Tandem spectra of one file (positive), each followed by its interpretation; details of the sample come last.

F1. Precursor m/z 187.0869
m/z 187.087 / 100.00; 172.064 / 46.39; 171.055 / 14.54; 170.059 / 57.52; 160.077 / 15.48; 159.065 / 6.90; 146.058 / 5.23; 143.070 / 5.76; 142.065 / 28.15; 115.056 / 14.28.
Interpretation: Ion C11H11N2O+, likely [M+H]+ of C11H10N2O; structure open. Confidence 0.78. RT 2.3 min.
Fragment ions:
187.087 = C11H11N2O+ precursor
171.055 = C10H7N2O+ (CH4 lost)
170.059 = C11H8NO+ (NH3 lost)
160.077 = C10H10NO+ (HCN lost)
146.058 = C9H8NO+ (C2H3N lost)
142.065 = C10H8N+ (CH3NO lost)
115.056 = C9H7+ (C2H4N2O lost)

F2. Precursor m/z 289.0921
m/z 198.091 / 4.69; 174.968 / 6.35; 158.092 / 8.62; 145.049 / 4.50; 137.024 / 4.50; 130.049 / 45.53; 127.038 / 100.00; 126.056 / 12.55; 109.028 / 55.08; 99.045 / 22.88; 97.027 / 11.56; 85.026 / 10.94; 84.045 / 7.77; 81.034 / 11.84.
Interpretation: Composition C12H17O8+; not identified further. Confidence 1.00. RT 0.4 min.
Fragment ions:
145.049 = C6H9O4+
137.024 = C7H5O3+
127.038 = C6H7O3+
109.028 = C6H5O2+
99.045 = C5H7O2+
97.027 = C5H5O2+
81.034 = C5H5O+

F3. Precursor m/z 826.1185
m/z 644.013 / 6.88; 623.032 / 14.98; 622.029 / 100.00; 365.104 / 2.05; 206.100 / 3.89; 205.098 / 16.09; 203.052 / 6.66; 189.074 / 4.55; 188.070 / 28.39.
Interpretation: Unassigned. RT 1.8 min.

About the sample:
Source given for the study: food metagenome
Acquired on: maXis
Preparation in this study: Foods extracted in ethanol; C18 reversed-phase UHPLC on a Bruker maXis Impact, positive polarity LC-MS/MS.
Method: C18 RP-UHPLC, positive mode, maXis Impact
Extract: ethanol
Material: food
Dose: 10x dilution
Dataset: FOOD Project - Plate 1
